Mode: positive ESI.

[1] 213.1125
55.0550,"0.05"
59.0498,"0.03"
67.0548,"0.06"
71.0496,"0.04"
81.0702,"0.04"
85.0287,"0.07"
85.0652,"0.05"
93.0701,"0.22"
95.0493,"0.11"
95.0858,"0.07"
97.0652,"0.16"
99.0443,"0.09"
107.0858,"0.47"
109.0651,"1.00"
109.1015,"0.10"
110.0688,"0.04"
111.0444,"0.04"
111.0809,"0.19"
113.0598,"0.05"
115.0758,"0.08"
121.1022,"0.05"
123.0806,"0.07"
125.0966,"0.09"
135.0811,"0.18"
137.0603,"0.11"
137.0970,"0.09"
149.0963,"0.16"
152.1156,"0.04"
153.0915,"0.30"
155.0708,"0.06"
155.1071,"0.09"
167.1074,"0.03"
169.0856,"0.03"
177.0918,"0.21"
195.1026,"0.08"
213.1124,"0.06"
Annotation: Composition C11H17O4+; not identified further. Retention time: 151 s.
Fragment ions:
  213.1124 C11H17O4+ (precursor)
  195.1026 C11H15O3+ (H2O lost)
  177.0918 C11H13O2+ (2 H2O lost)
  155.1071 C9H15O2+ (C2H2O2 lost)
  155.0708 C8H11O3+ (C3H6O lost)
  153.0915 C9H13O2+ (C2H4O2 lost)
  149.0963 C10H13O+ (CH2O2 + H2O lost)
  137.0970 C9H13O+ (C2H4O3 lost)
  137.0603 C8H9O2+ (C3H8O2 lost)
  135.0811 C9H11O+ (C2H6O3 lost)
  125.0966 C8H13O+ (C3H4O3 lost)
  121.1022 C9H13+ (C2H4O4 lost)
  115.0758 C6H11O2+ (C5H6O2 lost)
  113.0598 C6H9O2+
  111.0809 C7H11O+
  111.0444 C6H7O2+
  109.1015 C8H13+
  109.0651 C7H9O+
  107.0858 C8H11+
  99.0443 C5H7O2+
  97.0652 C6H9O+
  95.0858 C7H11+
  95.0493 C6H7O+
  93.0701 C7H9+
  85.0652 C5H9O+
  85.0287 C4H5O2+
  81.0702 C6H9+
  67.0548 C5H7+
  55.0550 C4H7+

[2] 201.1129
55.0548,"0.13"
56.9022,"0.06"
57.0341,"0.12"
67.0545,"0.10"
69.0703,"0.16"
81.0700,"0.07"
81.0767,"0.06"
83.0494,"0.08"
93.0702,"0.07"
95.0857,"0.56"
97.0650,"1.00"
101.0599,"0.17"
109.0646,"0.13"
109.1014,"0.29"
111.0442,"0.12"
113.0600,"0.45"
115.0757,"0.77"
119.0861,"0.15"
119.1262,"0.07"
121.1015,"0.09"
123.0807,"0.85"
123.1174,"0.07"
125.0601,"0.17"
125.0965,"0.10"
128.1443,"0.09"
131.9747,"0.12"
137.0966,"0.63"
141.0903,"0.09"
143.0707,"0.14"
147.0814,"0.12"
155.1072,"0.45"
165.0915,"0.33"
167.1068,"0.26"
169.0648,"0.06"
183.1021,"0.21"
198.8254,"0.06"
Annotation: Composition C10H17O4+; not identified further. Retention time: 154 s.
Fragment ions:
  183.1021 C10H15O3+ (H2O lost)
  165.0915 C10H13O2+ (2 H2O lost)
  155.1072 C9H15O2+ (CH2O2 lost)
  147.0814 C10H11O+ (3 H2O lost)
  143.0707 C7H11O3+ (C3H6O lost)
  137.0966 C9H13O+ (CH2O2 + H2O lost)
  125.0965 C8H13O+ (C2H4O3 lost)
  125.0601 C7H9O2+ (C3H8O2 lost)
  123.1174 C9H15+ (CH2O4 lost)
  121.1015 C9H13+ (CH4O4 lost)
  119.0861 C9H11+ (CH6O4 lost)
  115.0757 C6H11O2+ (C4H6O2 lost)
  113.0600 C6H9O2+ (C4H8O2 lost)
  111.0442 C6H7O2+ (C4H10O2 lost)
  109.1014 C8H13+ (C2H4O4 lost)
  109.0646 C7H9O+ (C3H8O3 lost)
  101.0599 C5H9O2+
  97.0650 C6H9O+
  95.0857 C7H11+
  93.0702 C7H9+
  83.0494 C5H7O+
  81.0700 C6H9+
  69.0703 C5H9+
  67.0545 C5H7+
  57.0341 C3H5O+
  55.0548 C4H7+

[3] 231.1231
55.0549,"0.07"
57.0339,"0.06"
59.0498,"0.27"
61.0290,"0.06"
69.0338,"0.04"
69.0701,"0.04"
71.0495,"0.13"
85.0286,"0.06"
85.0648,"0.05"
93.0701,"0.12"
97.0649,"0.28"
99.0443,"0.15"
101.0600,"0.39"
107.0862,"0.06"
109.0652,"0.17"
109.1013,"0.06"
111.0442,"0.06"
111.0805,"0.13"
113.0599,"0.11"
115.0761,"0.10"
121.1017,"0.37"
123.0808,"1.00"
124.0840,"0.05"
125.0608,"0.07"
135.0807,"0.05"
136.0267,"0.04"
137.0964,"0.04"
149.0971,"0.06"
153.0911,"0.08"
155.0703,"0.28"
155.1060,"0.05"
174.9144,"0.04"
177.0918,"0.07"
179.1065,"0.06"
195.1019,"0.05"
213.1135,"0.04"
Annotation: Best ion formula, uncertain: C11H19O5+. Retention time: 154 s.
Fragment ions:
  213.1135 C11H17O4+ (H2O lost)
  195.1019 C11H15O3+ (2 H2O lost)
  177.0918 C11H13O2+ (3 H2O lost)
  155.0703 C8H11O3+ (C3H8O2 lost)
  153.0911 C9H13O2+ (C2H6O3 lost)
  149.0971 C10H13O+ (CH6O4 lost)
  137.0964 C9H13O+ (C2H6O4 lost)
  135.0807 C9H11O+ (C2H8O4 lost)
  125.0608 C7H9O2+
  121.1017 C9H13+
  115.0761 C6H11O2+
  113.0599 C6H9O2+
  111.0805 C7H11O+
  111.0442 C6H7O2+
  109.1013 C8H13+
  109.0652 C7H9O+
  107.0862 C8H11+
  101.0600 C5H9O2+
  99.0443 C5H7O2+
  97.0649 C6H9O+
  93.0701 C7H9+
  85.0648 C5H9O+
  85.0286 C4H5O2+
  71.0495 C4H7O+
  69.0338 C4H5O+
  61.0290 C2H5O2+
  59.0498 C3H7O+
  57.0339 C3H5O+
  55.0549 C4H7+

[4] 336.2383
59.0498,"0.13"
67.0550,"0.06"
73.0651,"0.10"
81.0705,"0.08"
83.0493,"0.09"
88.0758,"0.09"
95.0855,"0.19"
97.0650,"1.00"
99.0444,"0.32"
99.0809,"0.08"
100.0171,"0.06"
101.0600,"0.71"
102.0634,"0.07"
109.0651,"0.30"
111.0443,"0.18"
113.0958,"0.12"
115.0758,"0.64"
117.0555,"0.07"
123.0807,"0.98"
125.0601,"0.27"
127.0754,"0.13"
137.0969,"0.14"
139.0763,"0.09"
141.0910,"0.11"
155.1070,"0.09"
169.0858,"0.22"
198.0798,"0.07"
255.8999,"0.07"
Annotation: Composition C16H34NO6+; not identified further. Retention time: 157 s.
Fragment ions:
  169.0858 C9H13O3+
  155.1070 C9H15O2+
  141.0910 C8H13O2+
  139.0763 C8H11O2+
  137.0969 C9H13O+
  127.0754 C7H11O2+
  125.0601 C7H9O2+
  117.0555 C5H9O3+
  115.0758 C6H11O2+
  113.0958 C7H13O+
  111.0443 C6H7O2+
  109.0651 C7H9O+
  101.0600 C5H9O2+
  99.0809 C6H11O+
  99.0444 C5H7O2+
  97.0650 C6H9O+
  95.0855 C7H11+
  83.0493 C5H7O+
  81.0705 C6H9+
  73.0651 C4H9O+
  67.0550 C5H7+
  59.0498 C3H7O+

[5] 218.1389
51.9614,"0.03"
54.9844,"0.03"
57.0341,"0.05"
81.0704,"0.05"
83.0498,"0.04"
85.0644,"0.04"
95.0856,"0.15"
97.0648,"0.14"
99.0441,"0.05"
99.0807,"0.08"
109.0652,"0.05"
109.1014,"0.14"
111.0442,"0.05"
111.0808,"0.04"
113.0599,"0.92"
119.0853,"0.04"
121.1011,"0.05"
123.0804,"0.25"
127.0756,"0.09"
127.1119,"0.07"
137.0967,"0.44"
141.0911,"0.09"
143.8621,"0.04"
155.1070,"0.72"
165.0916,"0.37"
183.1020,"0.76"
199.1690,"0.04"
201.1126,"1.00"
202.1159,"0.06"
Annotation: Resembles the [M+NH4]+ spectrum of gamma-Octanolactone (CCCCC1CCC(=O)O1, m/z 160.1332); the precursor differs by +C2H2O2. (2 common, 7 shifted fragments) That gives C10H16O4 ([M+NH4]+). The scaffold is a hypothesis. Retention time: 175 s.
Fragment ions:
  201.1126 C10H17O4+ (NH3 lost)
  183.1020 C10H15O3+ (H2O + NH3 lost)
  165.0916 C10H13O2+ (2 H2O + NH3 lost)
  155.1070 C9H15O2+ (CH5NO2 lost)
  141.0911 C8H13O2+ (C2H7NO2 lost)
  127.0756 C7H11O2+ (C3H9NO2 lost)
  113.0599 C6H9O2+
  85.0644 C5H9O+
  83.0498 C5H7O+
  81.0704 C6H9+

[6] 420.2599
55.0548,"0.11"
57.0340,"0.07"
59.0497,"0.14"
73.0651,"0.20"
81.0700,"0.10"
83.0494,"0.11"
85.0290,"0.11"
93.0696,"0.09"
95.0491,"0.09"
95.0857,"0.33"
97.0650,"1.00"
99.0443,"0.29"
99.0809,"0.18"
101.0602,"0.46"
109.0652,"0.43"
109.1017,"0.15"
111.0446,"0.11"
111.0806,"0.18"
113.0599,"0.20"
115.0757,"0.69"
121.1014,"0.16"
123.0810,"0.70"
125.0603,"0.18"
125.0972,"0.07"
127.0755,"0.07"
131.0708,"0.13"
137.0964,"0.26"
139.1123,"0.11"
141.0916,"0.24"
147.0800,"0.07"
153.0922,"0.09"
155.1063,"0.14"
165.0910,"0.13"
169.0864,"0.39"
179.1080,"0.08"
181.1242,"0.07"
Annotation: Ion C20H38NO8+, likely [M+NH4]+ of C20H34O8; structure open. Retention time: 184 s.
Fragment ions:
  179.1080 C11H15O2+
  169.0864 C9H13O3+
  165.0910 C10H13O2+
  155.1063 C9H15O2+
  153.0922 C9H13O2+
  147.0800 C10H11O+
  141.0916 C8H13O2+
  139.1123 C9H15O+
  137.0964 C9H13O+
  131.0708 C6H11O3+
  127.0755 C7H11O2+
  125.0972 C8H13O+
  125.0603 C7H9O2+
  121.1014 C9H13+
  115.0757 C6H11O2+
  113.0599 C6H9O2+
  111.0806 C7H11O+
  111.0446 C6H7O2+
  109.1017 C8H13+
  109.0652 C7H9O+
  101.0602 C5H9O2+
  99.0809 C6H11O+
  99.0443 C5H7O2+
  97.0650 C6H9O+
  95.0857 C7H11+
  95.0491 C6H7O+
  93.0696 C7H9+
  85.0290 C4H5O2+
  83.0494 C5H7O+
  81.0700 C6H9+
  73.0651 C4H9O+
  59.0497 C3H7O+
  57.0340 C3H5O+
  55.0548 C4H7+

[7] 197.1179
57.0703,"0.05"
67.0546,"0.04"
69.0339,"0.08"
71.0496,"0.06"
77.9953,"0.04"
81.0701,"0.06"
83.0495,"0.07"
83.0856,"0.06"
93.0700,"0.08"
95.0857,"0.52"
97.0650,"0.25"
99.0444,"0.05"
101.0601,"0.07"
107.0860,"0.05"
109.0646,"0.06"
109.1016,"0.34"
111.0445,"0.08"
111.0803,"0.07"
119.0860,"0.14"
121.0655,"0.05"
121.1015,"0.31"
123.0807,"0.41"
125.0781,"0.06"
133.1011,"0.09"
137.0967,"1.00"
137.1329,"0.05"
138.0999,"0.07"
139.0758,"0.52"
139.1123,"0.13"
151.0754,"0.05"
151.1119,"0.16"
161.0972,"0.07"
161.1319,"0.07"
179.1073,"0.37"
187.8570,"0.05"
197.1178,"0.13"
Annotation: Composition C11H17O3+; not identified further. Retention time: 190 s.
Fragment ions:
  197.1178 C11H17O3+ (precursor)
  179.1073 C11H15O2+ (H2O lost)
  161.0972 C11H13O+ (2 H2O lost)
  151.1119 C10H15O+ (CH2O2 lost)
  151.0754 C9H11O2+ (C2H6O lost)
  139.1123 C9H15O+ (C2H2O2 lost)
  139.0758 C8H11O2+ (C3H6O lost)
  137.0967 C9H13O+ (C2H4O2 lost)
  133.1011 C10H13+ (CH2O2 + H2O lost)
  121.1015 C9H13+ (C2H4O3 lost)
  121.0655 C8H9O+ (C3H8O2 lost)
  119.0860 C9H11+ (C2H6O3 lost)
  111.0803 C7H11O+ (C4H6O2 lost)
  111.0445 C6H7O2+ (C5H10O lost)
  109.1016 C8H13+ (C3H4O3 lost)
  109.0646 C7H9O+ (C4H8O2 lost)
  107.0860 C8H11+ (C3H6O3 lost)
  101.0601 C5H9O2+ (C6H8O lost)
  99.0444 C5H7O2+ (C6H10O lost)
  97.0650 C6H9O+
  95.0857 C7H11+
  93.0700 C7H9+
  83.0856 C6H11+
  83.0495 C5H7O+
  81.0701 C6H9+
  71.0496 C4H7O+
  69.0339 C4H5O+
  67.0546 C5H7+
  57.0703 C4H9+

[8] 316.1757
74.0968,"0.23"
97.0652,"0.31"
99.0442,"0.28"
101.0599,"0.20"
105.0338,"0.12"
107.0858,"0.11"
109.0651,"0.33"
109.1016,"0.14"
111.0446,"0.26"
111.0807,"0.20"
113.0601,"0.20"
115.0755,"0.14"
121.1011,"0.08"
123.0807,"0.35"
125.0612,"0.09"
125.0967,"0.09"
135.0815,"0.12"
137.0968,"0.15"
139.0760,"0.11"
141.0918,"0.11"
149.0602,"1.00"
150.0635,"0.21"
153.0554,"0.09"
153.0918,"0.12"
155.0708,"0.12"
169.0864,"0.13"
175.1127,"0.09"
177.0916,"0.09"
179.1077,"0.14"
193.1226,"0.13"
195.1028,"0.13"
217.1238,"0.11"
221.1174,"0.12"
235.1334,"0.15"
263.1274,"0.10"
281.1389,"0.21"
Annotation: Composition C15H26NO6+; not identified further. Retention time: 198 s.
Fragment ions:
  281.1389 C15H21O5+ (H2O + NH3 lost)
  263.1274 C15H19O4+ (2 H2O + NH3 lost)
  235.1334 C14H19O3+ (CH7NO3 lost)
  221.1174 C13H17O3+ (C2H9NO3 lost)
  217.1238 C14H17O2+ (CH9NO4 lost)
  195.1028 C11H15O3+
  193.1226 C12H17O2+
  179.1077 C11H15O2+
  175.1127 C12H15O+
  169.0864 C9H13O3+
  155.0708 C8H11O3+
  153.0918 C9H13O2+
  153.0554 C8H9O3+
  149.0602 C9H9O2+
  141.0918 C8H13O2+
  139.0760 C8H11O2+
  137.0968 C9H13O+
  135.0815 C9H11O+
  125.0967 C8H13O+
  121.1011 C9H13+
  115.0755 C6H11O2+
  113.0601 C6H9O2+
  111.0807 C7H11O+
  111.0446 C6H7O2+
  109.1016 C8H13+
  109.0651 C7H9O+
  107.0858 C8H11+
  105.0338 C7H5O+
  101.0599 C5H9O2+
  99.0442 C5H7O2+
  97.0652 C6H9O+

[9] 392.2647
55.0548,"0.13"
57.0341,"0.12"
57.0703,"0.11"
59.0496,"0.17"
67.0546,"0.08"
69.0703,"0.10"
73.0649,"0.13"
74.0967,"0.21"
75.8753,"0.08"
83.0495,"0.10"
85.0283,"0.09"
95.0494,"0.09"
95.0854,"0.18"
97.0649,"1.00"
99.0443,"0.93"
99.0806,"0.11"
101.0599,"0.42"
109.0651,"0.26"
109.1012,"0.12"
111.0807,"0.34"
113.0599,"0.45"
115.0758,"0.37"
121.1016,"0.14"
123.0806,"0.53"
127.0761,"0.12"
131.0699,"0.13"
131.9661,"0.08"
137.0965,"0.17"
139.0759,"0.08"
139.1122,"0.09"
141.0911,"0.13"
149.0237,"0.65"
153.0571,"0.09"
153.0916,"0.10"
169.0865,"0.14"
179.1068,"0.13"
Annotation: Composition C19H38NO7+; not identified further. Retention time: 200 s.
Fragment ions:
  179.1068 C11H15O2+
  169.0865 C9H13O3+
  153.0916 C9H13O2+
  149.0237 C8H5O3+
  141.0911 C8H13O2+
  139.1122 C9H15O+
  139.0759 C8H11O2+
  137.0965 C9H13O+
  131.0699 C6H11O3+
  127.0761 C7H11O2+
  121.1016 C9H13+
  115.0758 C6H11O2+
  113.0599 C6H9O2+
  111.0807 C7H11O+
  109.1012 C8H13+
  109.0651 C7H9O+
  101.0599 C5H9O2+
  99.0806 C6H11O+
  99.0443 C5H7O2+
  97.0649 C6H9O+
  95.0854 C7H11+
  95.0494 C6H7O+
  85.0283 C4H5O2+
  83.0495 C5H7O+
  73.0649 C4H9O+
  69.0703 C5H9+
  67.0546 C5H7+
  59.0496 C3H7O+
  57.0703 C4H9+
  57.0341 C3H5O+
  55.0548 C4H7+

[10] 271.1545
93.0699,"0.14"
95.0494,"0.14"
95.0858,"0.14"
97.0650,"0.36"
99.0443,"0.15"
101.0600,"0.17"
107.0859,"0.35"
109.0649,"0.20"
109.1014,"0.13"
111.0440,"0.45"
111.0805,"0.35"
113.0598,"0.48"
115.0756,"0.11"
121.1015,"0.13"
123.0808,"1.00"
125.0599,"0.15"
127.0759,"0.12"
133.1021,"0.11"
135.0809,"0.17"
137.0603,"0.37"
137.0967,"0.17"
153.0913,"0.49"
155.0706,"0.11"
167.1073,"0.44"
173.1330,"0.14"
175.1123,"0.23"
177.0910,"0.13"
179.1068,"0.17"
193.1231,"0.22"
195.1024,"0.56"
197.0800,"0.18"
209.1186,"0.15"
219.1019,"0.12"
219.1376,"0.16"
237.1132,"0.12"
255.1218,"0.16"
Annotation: Composition C14H23O5+; not identified further. Retention time: 202 s.
Fragment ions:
  237.1132 C13H17O4+ (CH6O lost)
  219.1019 C13H15O3+ (CH8O2 lost)
  209.1186 C12H17O3+ (C2H6O2 lost)
  195.1024 C11H15O3+ (C3H8O2 lost)
  193.1231 C12H17O2+ (C2H6O3 lost)
  179.1068 C11H15O2+ (C3H8O3 lost)
  177.0910 C11H13O2+ (C3H10O3 lost)
  175.1123 C12H15O+ (C2H8O4 lost)
  173.1330 C13H17+ (CH6O5 lost)
  167.1073 C10H15O2+
  155.0706 C8H11O3+
  153.0913 C9H13O2+
  137.0967 C9H13O+
  137.0603 C8H9O2+
  135.0809 C9H11O+
  133.1021 C10H13+
  127.0759 C7H11O2+
  125.0599 C7H9O2+
  121.1015 C9H13+
  115.0756 C6H11O2+
  113.0598 C6H9O2+
  111.0805 C7H11O+
  111.0440 C6H7O2+
  109.1014 C8H13+
  109.0649 C7H9O+
  107.0859 C8H11+
  101.0600 C5H9O2+
  99.0443 C5H7O2+
  97.0650 C6H9O+
  95.0858 C7H11+
  95.0494 C6H7O+
  93.0699 C7H9+

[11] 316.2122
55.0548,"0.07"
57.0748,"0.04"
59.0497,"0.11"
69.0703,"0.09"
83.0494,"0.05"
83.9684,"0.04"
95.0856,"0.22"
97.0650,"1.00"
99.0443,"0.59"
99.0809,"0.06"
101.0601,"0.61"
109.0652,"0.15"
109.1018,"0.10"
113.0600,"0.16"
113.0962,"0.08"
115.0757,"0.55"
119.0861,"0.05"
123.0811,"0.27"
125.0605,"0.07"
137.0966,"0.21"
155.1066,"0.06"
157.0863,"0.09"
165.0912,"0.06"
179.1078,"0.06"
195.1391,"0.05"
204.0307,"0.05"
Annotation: Composition C16H30NO5+; not identified further. Retention time: 209 s.
Fragment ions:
  195.1391 C12H19O2+
  165.0912 C10H13O2+
  157.0863 C8H13O3+
  155.1066 C9H15O2+
  137.0966 C9H13O+
  125.0605 C7H9O2+
  119.0861 C9H11+
  115.0757 C6H11O2+
  113.0962 C7H13O+
  113.0600 C6H9O2+
  109.1018 C8H13+
  109.0652 C7H9O+
  101.0601 C5H9O2+
  99.0809 C6H11O+
  99.0443 C5H7O2+
  97.0650 C6H9O+
  95.0856 C7H11+
  83.0494 C5H7O+
  69.0703 C5H9+
  59.0497 C3H7O+
  55.0548 C4H7+

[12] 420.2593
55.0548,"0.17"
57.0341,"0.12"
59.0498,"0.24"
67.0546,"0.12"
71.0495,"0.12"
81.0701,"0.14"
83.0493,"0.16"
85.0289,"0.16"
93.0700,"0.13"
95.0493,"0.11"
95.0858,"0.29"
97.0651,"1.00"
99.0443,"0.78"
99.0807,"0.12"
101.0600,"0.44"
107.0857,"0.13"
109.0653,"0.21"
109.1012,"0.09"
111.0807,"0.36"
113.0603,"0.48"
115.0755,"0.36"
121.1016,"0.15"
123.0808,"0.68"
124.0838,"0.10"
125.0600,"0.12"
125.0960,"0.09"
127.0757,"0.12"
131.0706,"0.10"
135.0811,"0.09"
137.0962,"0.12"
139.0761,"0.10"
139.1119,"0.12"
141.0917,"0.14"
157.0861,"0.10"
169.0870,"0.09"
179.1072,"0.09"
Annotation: Ion C20H38NO8+, likely [M+NH4]+ of C20H34O8; structure open. Retention time: 210 s.
Fragment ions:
  179.1072 C11H15O2+
  169.0870 C9H13O3+
  157.0861 C8H13O3+
  141.0917 C8H13O2+
  139.1119 C9H15O+
  139.0761 C8H11O2+
  137.0962 C9H13O+
  135.0811 C9H11O+
  131.0706 C6H11O3+
  127.0757 C7H11O2+
  125.0960 C8H13O+
  125.0600 C7H9O2+
  121.1016 C9H13+
  115.0755 C6H11O2+
  113.0603 C6H9O2+
  111.0807 C7H11O+
  109.1012 C8H13+
  109.0653 C7H9O+
  107.0857 C8H11+
  101.0600 C5H9O2+
  99.0807 C6H11O+
  99.0443 C5H7O2+
  97.0651 C6H9O+
  95.0858 C7H11+
  95.0493 C6H7O+
  93.0700 C7H9+
  85.0289 C4H5O2+
  83.0493 C5H7O+
  81.0701 C6H9+
  71.0495 C4H7O+
  67.0546 C5H7+
  59.0498 C3H7O+
  57.0341 C3H5O+
  55.0548 C4H7+

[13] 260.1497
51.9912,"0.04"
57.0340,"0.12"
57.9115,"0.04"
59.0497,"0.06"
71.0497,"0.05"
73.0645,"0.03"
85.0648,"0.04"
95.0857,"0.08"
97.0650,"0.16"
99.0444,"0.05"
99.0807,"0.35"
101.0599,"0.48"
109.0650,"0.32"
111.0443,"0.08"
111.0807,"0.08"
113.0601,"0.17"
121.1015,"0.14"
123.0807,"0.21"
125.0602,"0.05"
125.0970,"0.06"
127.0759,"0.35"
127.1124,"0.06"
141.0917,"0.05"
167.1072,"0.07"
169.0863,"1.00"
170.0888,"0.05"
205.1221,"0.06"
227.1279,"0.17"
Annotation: Composition C12H22NO5+; not identified further. Retention time: 215 s.
Fragment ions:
  169.0863 C9H13O3+ (C3H9NO2 lost)
  167.1072 C10H15O2+ (C2H7NO3 lost)
  141.0917 C8H13O2+
  127.1124 C8H15O+
  127.0759 C7H11O2+
  125.0970 C8H13O+
  125.0602 C7H9O2+
  121.1015 C9H13+
  113.0601 C6H9O2+
  111.0807 C7H11O+
  111.0443 C6H7O2+
  109.0650 C7H9O+
  101.0599 C5H9O2+
  99.0807 C6H11O+
  99.0444 C5H7O2+
  97.0650 C6H9O+
  95.0857 C7H11+
  85.0648 C5H9O+
  71.0497 C4H7O+
  59.0497 C3H7O+
  57.0340 C3H5O+

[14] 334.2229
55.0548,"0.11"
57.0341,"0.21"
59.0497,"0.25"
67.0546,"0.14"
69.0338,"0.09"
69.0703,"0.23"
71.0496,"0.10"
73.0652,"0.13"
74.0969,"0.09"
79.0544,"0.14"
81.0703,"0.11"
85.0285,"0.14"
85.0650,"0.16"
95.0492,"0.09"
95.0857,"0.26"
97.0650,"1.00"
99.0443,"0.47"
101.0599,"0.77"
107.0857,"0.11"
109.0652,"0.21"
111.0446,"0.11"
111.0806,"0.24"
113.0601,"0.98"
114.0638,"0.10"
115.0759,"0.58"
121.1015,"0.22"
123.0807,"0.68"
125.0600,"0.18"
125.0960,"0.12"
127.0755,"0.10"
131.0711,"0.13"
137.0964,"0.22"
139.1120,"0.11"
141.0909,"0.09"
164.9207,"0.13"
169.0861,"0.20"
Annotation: Ion C16H32NO6+, likely [M+NH4]+ of C16H28O6; structure open. Retention time: 218 s.
Fragment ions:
  169.0861 C9H13O3+
  141.0909 C8H13O2+
  139.1120 C9H15O+
  137.0964 C9H13O+
  131.0711 C6H11O3+
  127.0755 C7H11O2+
  125.0960 C8H13O+
  125.0600 C7H9O2+
  121.1015 C9H13+
  115.0759 C6H11O2+
  113.0601 C6H9O2+
  111.0806 C7H11O+
  111.0446 C6H7O2+
  109.0652 C7H9O+
  107.0857 C8H11+
  101.0599 C5H9O2+
  99.0443 C5H7O2+
  97.0650 C6H9O+
  95.0857 C7H11+
  95.0492 C6H7O+
  85.0650 C5H9O+
  85.0285 C4H5O2+
  81.0703 C6H9+
  79.0544 C6H7+
  73.0652 C4H9O+
  71.0496 C4H7O+
  69.0703 C5H9+
  69.0338 C4H5O+
  67.0546 C5H7+
  59.0497 C3H7O+
  57.0341 C3H5O+
  55.0548 C4H7+

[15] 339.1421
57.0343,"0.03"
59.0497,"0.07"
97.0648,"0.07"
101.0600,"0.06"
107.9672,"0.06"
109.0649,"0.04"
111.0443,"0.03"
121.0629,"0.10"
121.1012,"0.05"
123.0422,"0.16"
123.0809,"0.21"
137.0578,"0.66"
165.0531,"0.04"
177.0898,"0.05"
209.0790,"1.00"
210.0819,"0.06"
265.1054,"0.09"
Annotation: Ion C15H24NaO7+, likely [M+Na]+ of C15H24O7; structure open. Retention time: 224 s.
Fragment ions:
  265.1054 C12H18NaO5+ (C3H6O2 lost)
  209.0790 C9H14NaO4+
  177.0898 C9H14NaO2+
  165.0531 C7H10NaO3+
  137.0578 C6H10NaO2+
  123.0422 C5H8NaO2+
  121.1012 C9H13+
  121.0629 C6H10NaO+
  101.0600 C5H9O2+
  97.0648 C6H9O+
  59.0497 C3H7O+

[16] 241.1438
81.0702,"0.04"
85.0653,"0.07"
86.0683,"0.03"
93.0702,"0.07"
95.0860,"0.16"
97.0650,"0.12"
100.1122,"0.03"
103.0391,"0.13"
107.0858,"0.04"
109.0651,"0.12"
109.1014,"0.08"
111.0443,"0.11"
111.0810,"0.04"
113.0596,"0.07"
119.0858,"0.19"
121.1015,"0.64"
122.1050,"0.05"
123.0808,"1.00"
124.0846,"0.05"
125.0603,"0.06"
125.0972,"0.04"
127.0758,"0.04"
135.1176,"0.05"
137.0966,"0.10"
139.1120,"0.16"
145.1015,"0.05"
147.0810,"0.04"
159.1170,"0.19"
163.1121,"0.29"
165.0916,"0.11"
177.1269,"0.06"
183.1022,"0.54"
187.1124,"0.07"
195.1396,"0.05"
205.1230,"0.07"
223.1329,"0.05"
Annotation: Ion C13H21O4+, likely [M+H]+ of C13H20O4; structure open. Retention time: 229 s.
Fragment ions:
  223.1329 C13H19O3+ (H2O lost)
  205.1230 C13H17O2+ (2 H2O lost)
  187.1124 C13H15O+ (3 H2O lost)
  183.1022 C10H15O3+ (C3H6O lost)
  177.1269 C12H17O+ (CH2O2 + H2O lost)
  165.0916 C10H13O2+ (C3H8O2 lost)
  163.1121 C11H15O+ (C2H6O3 lost)
  159.1170 C12H15+ (CH6O4 lost)
  145.1015 C11H13+ (C2H8O4 lost)
  139.1120 C9H15O+
  137.0966 C9H13O+
  135.1176 C10H15+
  125.0603 C7H9O2+
  121.1015 C9H13+
  119.0858 C9H11+
  113.0596 C6H9O2+
  111.0810 C7H11O+
  111.0443 C6H7O2+
  109.1014 C8H13+
  109.0651 C7H9O+
  107.0858 C8H11+
  103.0391 C4H7O3+
  97.0650 C6H9O+
  95.0860 C7H11+
  93.0702 C7H9+
  85.0653 C5H9O+

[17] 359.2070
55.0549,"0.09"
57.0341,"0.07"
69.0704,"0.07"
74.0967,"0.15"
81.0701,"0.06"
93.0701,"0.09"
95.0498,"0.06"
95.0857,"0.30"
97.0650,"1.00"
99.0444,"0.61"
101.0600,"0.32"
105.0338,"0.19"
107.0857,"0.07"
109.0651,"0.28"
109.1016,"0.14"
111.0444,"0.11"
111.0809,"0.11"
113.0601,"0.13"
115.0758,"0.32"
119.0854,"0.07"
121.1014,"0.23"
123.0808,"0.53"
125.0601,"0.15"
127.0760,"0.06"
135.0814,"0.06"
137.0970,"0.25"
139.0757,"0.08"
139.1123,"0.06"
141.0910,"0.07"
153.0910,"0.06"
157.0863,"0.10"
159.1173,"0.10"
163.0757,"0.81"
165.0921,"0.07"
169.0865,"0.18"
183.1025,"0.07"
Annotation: Composition C18H31O7+; not identified further. Retention time: 231 s.
Fragment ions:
  183.1025 C10H15O3+
  169.0865 C9H13O3+
  165.0921 C10H13O2+
  163.0757 C10H11O2+
  159.1173 C12H15+
  157.0863 C8H13O3+
  153.0910 C9H13O2+
  141.0910 C8H13O2+
  139.1123 C9H15O+
  139.0757 C8H11O2+
  137.0970 C9H13O+
  135.0814 C9H11O+
  127.0760 C7H11O2+
  125.0601 C7H9O2+
  121.1014 C9H13+
  119.0854 C9H11+
  115.0758 C6H11O2+
  113.0601 C6H9O2+
  111.0809 C7H11O+
  111.0444 C6H7O2+
  109.1016 C8H13+
  109.0651 C7H9O+
  107.0857 C8H11+
  105.0338 C7H5O+
  101.0600 C5H9O2+
  99.0444 C5H7O2+
  97.0650 C6H9O+
  95.0857 C7H11+
  95.0498 C6H7O+
  93.0701 C7H9+
  81.0701 C6H9+
  69.0704 C5H9+
  57.0341 C3H5O+
  55.0549 C4H7+

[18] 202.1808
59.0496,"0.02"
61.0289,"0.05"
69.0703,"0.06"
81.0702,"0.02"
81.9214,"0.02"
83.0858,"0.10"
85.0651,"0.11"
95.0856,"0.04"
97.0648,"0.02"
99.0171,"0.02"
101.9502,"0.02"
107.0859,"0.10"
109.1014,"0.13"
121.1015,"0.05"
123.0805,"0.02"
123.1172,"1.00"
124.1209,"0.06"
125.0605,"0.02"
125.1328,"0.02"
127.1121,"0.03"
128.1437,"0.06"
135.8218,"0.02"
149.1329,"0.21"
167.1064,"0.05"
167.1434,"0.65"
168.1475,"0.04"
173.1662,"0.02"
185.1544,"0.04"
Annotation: Composition C11H24NO2+; not identified further. Retention time: 236 s.
Fragment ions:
  185.1544 C11H21O2+ (NH3 lost)
  167.1434 C11H19O+ (H2O + NH3 lost)
  149.1329 C11H17+ (2 H2O + NH3 lost)
  123.1172 C9H15+ (C2H9NO2 lost)
  121.1015 C9H13+ (C2H11NO2 lost)
  109.1014 C8H13+ (C3H11NO2 lost)
  107.0859 C8H11+ (C3H13NO2 lost)
  85.0651 C5H9O+
  83.0858 C6H11+
  69.0703 C5H9+
  61.0289 C2H5O2+

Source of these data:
Organism: Homo sapiens
Instrument: Q Exactive
Method: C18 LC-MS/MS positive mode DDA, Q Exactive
Treatment: peroxymonosulfate bleaching
Material: tooth crown (enamel and dentin)
Study: phase 3 300 human teeth samples
Accession: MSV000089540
